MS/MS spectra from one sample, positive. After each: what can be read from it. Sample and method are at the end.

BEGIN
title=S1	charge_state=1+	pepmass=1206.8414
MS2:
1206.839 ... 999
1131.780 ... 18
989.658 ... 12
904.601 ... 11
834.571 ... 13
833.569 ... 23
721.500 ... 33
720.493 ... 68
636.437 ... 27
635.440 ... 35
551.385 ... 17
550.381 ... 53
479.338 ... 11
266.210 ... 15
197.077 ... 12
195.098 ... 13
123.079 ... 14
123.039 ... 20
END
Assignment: Ion C61H112N11O13+, likely [M+H]+ of C61H111N11O13; structure open. Class: Carboxylic acids and derivatives. Estimated probability 0.96. tR 323 s.
Possible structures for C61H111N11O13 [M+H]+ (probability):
- Trichopolyn I, CCCCCCCCC(C)C(=O)N1CCCC1C(=O)NC(CC(C)CC(O)CC(=O)CC)C(=O)NC(C)C(=O)NC(C)(C)C(=O)NC(C)(C)C(=O)NC(C(=O)NC(C)C(=O)NC(C)(C)C(=O)NC(C)(C)C(=O)NC(C)CN(C)CCO)C(C)CC: 0.45
- none of these: 0.55

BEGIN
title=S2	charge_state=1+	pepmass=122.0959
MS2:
122.095 ... 999 C8H12N+ (precursor)
120.080 ... 178
107.072 ... 188 C7H9N+•
106.064 ... 252 C7H8N+ loss of CH4
105.045 ... 45
95.049 ... 62
94.067 ... 51
92.050 ... 40 C6H6N+ loss of C2H6
80.058 ... 43
79.053 ... 224 C6H7+ loss of C2H5N
77.038 ... 77 C6H5+ loss of C2H7N
66.048 ... 38
END
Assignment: Ion C8H12N+, likely [M+H]+ of C8H11N; structure open. Estimated probability 0.88. tR 394 s.
Possible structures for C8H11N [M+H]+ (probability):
- 2,4,6-Trimethylpyridine, Cc1cc(C)nc(C)c1: 0.21
- 3,5-Xylidine, Cc1cc(C)cc(N)c1: 0.04
- 2,3-Xylidine, Cc1cccc(N)c1C: 0.03
- 2,4-Dimethylaniline, Cc1ccc(N)c(C)c1: 0.03
- none of these: 0.69

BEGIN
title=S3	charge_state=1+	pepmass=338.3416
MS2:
338.341 ... 999 C22H44NO+ (precursor)
321.313 ... 453 C22H41O+ loss of NH3
209.076 ... 577
149.131 ... 506
139.110 ... 527 C9H15O+ loss of C13H29N
135.116 ... 783 C10H15+
128.106 ... 441 C7H14NO+
125.096 ... 522 C8H13O+
121.100 ... 824 C9H13+
111.080 ... 701 C7H11O+
109.100 ... 433
107.085 ... 436 C8H11+
100.075 ... 465 C5H10NO+
97.100 ... 920 C7H13+
97.065 ... 767 C6H9O+
95.085 ... 847 C7H11+
93.069 ... 478 C7H9+
83.085 ... 763 C6H11+
END
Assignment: The ion is C22H44NO+. Class: Fatty Acyls. Estimated probability 1.00. tR 413 s.

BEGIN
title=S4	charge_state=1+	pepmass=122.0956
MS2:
122.096 ... 999 C8H12N+ (precursor)
120.081 ... 102
108.074 ... 17
107.073 ... 149 C7H9N+•
106.065 ... 295 C7H8N+ loss of CH4
105.046 ... 103
95.048 ... 66
81.070 ... 29 C6H9+ loss of C2H3N
80.055 ... 38
79.053 ... 166 C6H7+ loss of C2H5N
77.038 ... 30 C6H5+ loss of C2H7N
END
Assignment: The ion is C8H12N+. Estimated probability 0.92. tR 438 s.

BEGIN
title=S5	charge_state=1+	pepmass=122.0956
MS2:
122.095 ... 999 C8H12N+ (precursor)
120.081 ... 130
118.064 ... 12
108.077 ... 35
107.072 ... 272 C7H9N+•
106.064 ... 240 C7H8N+ loss of CH4
105.044 ... 74
104.057 ... 13
95.048 ... 25
94.066 ... 17
92.050 ... 14 C6H6N+ loss of C2H6
91.052 ... 16
82.067 ... 12
81.070 ... 56 C6H9+ loss of C2H3N
80.058 ... 28
79.053 ... 117 C6H7+ loss of C2H5N
77.039 ... 70 C6H5+ loss of C2H7N
65.042 ... 17
END
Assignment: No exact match. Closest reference: 3,5-Dimethylpyridine, Cc1cncc(C)c1 ([M+H]+ 108.0808), shifted by +14.0157 (+CH2). Likely C8H11N, observed as [M+H]+. Probably one more CH2 (methylated form or homolog); the site is not known. The formula is firmer than the structure. tR 544 s.

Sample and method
Organism: TricholomaMatsutake
MS platform: impact HD
Preparation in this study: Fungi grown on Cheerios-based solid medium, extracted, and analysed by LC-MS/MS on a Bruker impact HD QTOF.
This injection: material: fungal culture extract; medium: Cheerios-based medium
Dataset: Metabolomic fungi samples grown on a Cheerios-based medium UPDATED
Tags: Metabolomic, fungi, Microbes, Cheerios
